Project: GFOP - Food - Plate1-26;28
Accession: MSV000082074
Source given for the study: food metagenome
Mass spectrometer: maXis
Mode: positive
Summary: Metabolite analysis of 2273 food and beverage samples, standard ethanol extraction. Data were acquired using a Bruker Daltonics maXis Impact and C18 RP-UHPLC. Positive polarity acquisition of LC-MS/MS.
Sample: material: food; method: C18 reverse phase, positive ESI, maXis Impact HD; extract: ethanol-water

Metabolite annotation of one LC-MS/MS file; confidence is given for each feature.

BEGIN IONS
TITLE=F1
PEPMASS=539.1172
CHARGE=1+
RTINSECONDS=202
117.0347 4
135.0433 14 C8H7O2+
145.0273 7 C9H5O2+
163.0384 100 C9H7O3+
164.0415 15
165.0446 2
179.0322 5
185.0193 10 C9H6NaO3+
187.0259 2
197.0405 9 C7H10NaO5+
203.0266 4
215.0513 9 C7H12NaO6+
219.0005 3
237.0058 7
255.0181 8
273.0276 14
315.0145 3
331.0802 11
349.0563 3
359.0112 3
359.0732 92
360.0763 16
361.0761 3
377.0833 33
378.0893 5
393.0529 4
394.0541 3
411.0581 14
412.0635 4
429.0679 4
479.0842 2
539.1179 29 C25H24NaO12+ precursor
END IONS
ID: [M+Na]+ of C25H24O12: Isochlorogenic acid A, O=C(C=Cc1ccc(O)c(O)c1)OC1CC(O)(C(=O)O)CC(OC(=O)C=Cc2ccc(O)c(O)c2)C1O, or an isomer much like it. (p = 0.96).
Ranked candidates for C25H24O12 [M+Na]+: Isochlorogenic acid A, O=C(C=Cc1ccc(O)c(O)c1)OC1CC(O)(C(=O)O)CC(OC(=O)C=Cc2ccc(O)c(O)c2)C1O: 0.28; O=C(C=Cc1ccc(O)c(O)c1)OC1CC(OC(=O)C=Cc2ccc(O)c(O)c2)C(O)C(O)(C(=O)O)C1: 0.12; 1,4-Dicaffeoylquinic acid, O=C(C=Cc1ccc(O)c(O)c1)OC1C(O)CC(OC(=O)C=Cc2ccc(O)c(O)c2)(C(=O)O)CC1O: 0.09; O=C(C=Cc1ccc(O)c(O)c1)OC1CCC(OC(=O)C=Cc2ccc(O)c(O)c2)(C(=O)O)C(O)C1O: 0.06; O=C(C=Cc1ccc(O)c(O)c1)OC1CC(O)(C(=O)O)CC(O)C1OC(=O)C=Cc1cccc(O)c1O: 0.05; not listed: 0.40

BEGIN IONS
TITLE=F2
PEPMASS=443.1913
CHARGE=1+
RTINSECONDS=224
111.0430 5 C6H7O2+
121.0684 5
123.0430 6 C7H7O2+
133.1000 5 C10H13+
135.0800 100 C9H11O+
136.0838 10
144.0946 5
147.0790 6 C10H11O+
147.1153 5 C11H15+
157.1007 6 C12H13+
157.1371 7
159.0717 6
159.1158 10 C12H15+
161.0966 5 C11H13O+
163.0424 9
170.1053 5
171.1134 12
173.0956 23 C12H13O+
175.1119 6 C12H15O+
187.0792 5
187.1108 93 C13H15O+
187.1461 8
188.1154 20
199.1111 18 C14H15O+
203.1053 19 C13H15O2+
212.0845 7
215.1071 60 C14H15O2+
216.1098 10
217.1214 12 C14H17O2+
227.1053 27 C15H15O2+
228.1176 5
233.1167 37 C14H17O3+
234.1161 8
245.1175 34 C15H17O3+
246.1192 6
263.1254 32 C15H19O4+
END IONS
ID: Likely formula C21H30O10 ([M+H]+, ion C21H31O10+). Likely class: Prenol lipids. (p = 0.98).
Ranked candidates for C21H30O10 [M+H]+: CC(C=CC1(O)C(C)=CC(=O)CC1(C)COC1OC(CO)C(O)C(O)C1O)=CC(=O)O: 0.08; CC(C=CC1(O)C(COC2OC(CO)C(O)C(O)C2O)=CC(=O)CC1(C)C)=CC(=O)O: 0.05; not listed: 0.87

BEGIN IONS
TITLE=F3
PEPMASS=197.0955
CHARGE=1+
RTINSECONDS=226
105.0689 5 C8H9+ loss of C6H4O
110.0704 6
115.0538 26 C9H7+ loss of C5H6O
128.0619 42 C10H8+•
129.0698 14 C10H9+ loss of C4H4O
138.0661 23
139.0530 6 C11H7+ loss of C3H6O
140.0624 5
141.0691 49 C11H9+ loss of C3H4O
142.0729 8
145.0606 4
152.0627 61 C12H8+•
153.0688 100 C12H9+ loss of C2H4O
154.0766 66 C12H10+•
155.0624 7
165.0689 20 C13H9+ loss of CH4O
167.0870 6
169.1019 4
177.0694 5
178.0771 50 C14H10+•
179.0843 29 C14H11+ loss of H2O
181.0637 61 C13H9O+ loss of CH4
182.0715 37 C13H10O+•
195.0850 8
197.0958 29 C14H13O+ precursor
END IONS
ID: The ion is C14H13O+. (p = 0.99)

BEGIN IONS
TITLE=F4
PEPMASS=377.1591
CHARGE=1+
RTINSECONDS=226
85.0283 7 C4H5O2+
91.0556 4
97.0295 8
105.0695 9 C8H9+
109.0296 3
115.0537 31 C9H7+
120.0808 3
127.0391 4
128.0607 18 C10H8+•
129.0690 17 C10H9+
131.0488 4
135.0437 4 C8H7O2+
141.0695 100 C11H9+
142.0730 13
152.0620 21 C12H8+•
153.0689 45 C12H9+
154.0773 56 C12H10+•
155.0618 6
155.0820 9
157.0667 3
163.0379 20 C9H7O3+
165.0690 15 C13H9+
166.0761 5
167.0845 8 C13H11+
168.0910 4
169.0616 4
178.0767 34 C14H10+•
179.0829 19
181.0639 33 C13H9O+
182.0708 23
183.0778 3
197.0954 24 C14H13O+
198.0973 4
218.9970 4
237.0055 8
255.0165 11
END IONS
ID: The ion is C20H25O7+. (p = 0.99)

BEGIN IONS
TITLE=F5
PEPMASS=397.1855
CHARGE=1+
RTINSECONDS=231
91.0527 16
105.0341 13 C7H5O+
105.0701 12 C8H9+
107.0483 23 C7H7O+
115.0542 22 C9H7+
116.0613 13 C9H8+•
117.0688 29 C9H9+
121.0644 12 C8H9O+
127.0531 11 C10H7+
128.0618 100 C10H8+•
129.0693 80 C10H9+
130.0744 24
131.0490 20 C9H7O+
131.0859 21 C10H11+
133.0643 25 C9H9O+
141.0700 33 C11H9+
142.0764 24 C11H10+•
143.0850 56 C11H11+
145.0649 38 C10H9O+
146.0694 12
147.0796 20 C10H11O+
153.0695 31 C12H9+
154.0776 23 C12H10+•
155.0591 31
155.0857 53 C12H11+
156.0904 20
157.0639 35 C11H9O+
158.0740 28
165.0698 42 C13H9+
166.0766 43 C13H10+•
170.0704 11
171.0795 19 C12H11O+
199.1100 21 C14H15O+
203.0479 15
217.1227 58 C14H17O2+
218.1237 16
END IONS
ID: Likely formula C20H28O8 ([M+H]+, ion C20H29O8+). (p = 0.92).
Ranked candidates for C20H28O8 [M+H]+: Lobetyolin, CC=CC#CC#CC(O)C(C=CCCCO)OC1OC(CO)C(O)C(O)C1O: 0.12; not listed: 0.88

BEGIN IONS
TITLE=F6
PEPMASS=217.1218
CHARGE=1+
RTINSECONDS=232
77.0389 10 C6H5+
79.0520 11
91.0543 45 C7H7+
93.0711 15
95.0499 14 C6H7O+
98.9756 26
103.0518 12
105.0455 28
105.0691 15 C8H9+
115.0545 57 C9H7+
116.0598 18
116.9829 15
117.0689 25 C9H9+
128.0613 100 C10H8+•
129.0688 77 C10H9+ loss of C4H8O2
130.0777 14 C10H10+•
131.0489 23 C9H7O+ loss of C5H10O
131.0865 8
132.0527 13
141.0699 53 C11H9+ loss of C3H8O2
142.0758 34
143.0852 24 C11H11+ loss of C3H6O2
144.0573 11 C10H8O+•
145.0645 35 C10H9O+ loss of C4H8O
152.0609 31 C12H8+•
153.0675 32
154.0764 14 C12H10+•
155.0583 40
155.0853 11 C12H11+ loss of C2H6O2
157.0640 38 C11H9O+ loss of C3H8O
158.0696 14
165.0695 49 C13H9+ loss of CH8O2
166.0765 14 C13H10+•
169.0653 16 C12H9O+ loss of C2H8O
171.0776 14
217.1246 13
END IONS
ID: The ion is C14H17O2+. (p = 0.99) Co-elutes with F5, which gives this ion as a fragment: possibly formed in the source.

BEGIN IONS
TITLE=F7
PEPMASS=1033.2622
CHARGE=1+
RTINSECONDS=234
163.0385 100 C9H7O3+
164.0417 10
337.0915 3
499.1240 13 C25H23O11+
500.1272 3
END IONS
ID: The ion is C50H49O24+. (p = 0.99).
Ranked candidates for C25H24O12 [2M+H]+: Cynarin, O=C(C=Cc1ccc(O)c(O)c1)OC1CC(OC(=O)C=Cc2ccc(O)c(O)c2)(C(=O)O)CC(O)C1O: 0.30; Isochlorogenic acid A, O=C(C=Cc1ccc(O)c(O)c1)OC1CC(O)(C(=O)O)CC(OC(=O)C=Cc2ccc(O)c(O)c2)C1O: 0.17; 3,4-di-O-caffeoylquinic acid, O=C(C=Cc1ccc(O)c(O)c1)OC1CC(O)(C(=O)O)CC(O)C1OC(=O)C=Cc1ccc(O)c(O)c1: 0.15; 1,4-Dicaffeoylquinic acid, O=C(C=Cc1ccc(O)c(O)c1)OC1C(O)CC(OC(=O)C=Cc2ccc(O)c(O)c2)(C(=O)O)CC1O: 0.09; O=C(C=Cc1ccc(O)c(O)c1)OC1CC(OC(=O)C=Cc2ccc(O)c(O)c2)C(O)C(O)(C(=O)O)C1: 0.06; not listed: 0.23

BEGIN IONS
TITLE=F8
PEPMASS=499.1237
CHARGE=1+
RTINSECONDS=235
107.0842 3
121.1001 3
133.1008 29 C10H13+
135.0440 8 C8H7O2+
135.0792 5 C9H11O+
137.0958 24 C9H13O+
145.0267 8
149.0955 2
149.1324 8
151.1130 3
163.0385 100 C9H7O3+
164.0409 12
165.1270 5
173.1313 3
191.1426 21
209.1524 30
319.0806 12 C16H15O7+
END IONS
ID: The ion is C25H23O11+. (p = 1.00).
Ranked candidates: 1,4-Dicaffeoylquinic acid, O=C(C=Cc1ccc(O)c(O)c1)OC1C(O)CC(OC(=O)C=Cc2ccc(O)c(O)c2)(C(=O)O)CC1O as [M+H-H2O]+: 0.11; Isochlorogenic acid A, O=C(C=Cc1ccc(O)c(O)c1)OC1CC(O)(C(=O)O)CC(OC(=O)C=Cc2ccc(O)c(O)c2)C1O as [M+H-H2O]+: 0.09; Cynarin, O=C(C=Cc1ccc(O)c(O)c1)OC1CC(OC(=O)C=Cc2ccc(O)c(O)c2)(C(=O)O)CC(O)C1O as [M+H-H2O]+: 0.06; 3,4-di-O-caffeoylquinic acid, O=C(C=Cc1ccc(O)c(O)c1)OC1CC(O)(C(=O)O)CC(O)C1OC(=O)C=Cc1ccc(O)c(O)c1 as [M+H-H2O]+: 0.06; 3,4-Dicaffeoyl-1,5-quinolactone, O=C(C=Cc1ccc(O)c(O)c1)OC1CC2(O)CC(OC2=O)C1OC(=O)C=Cc1ccc(O)c(O)c1 as [M+H]+: 0.06; not listed: 0.62
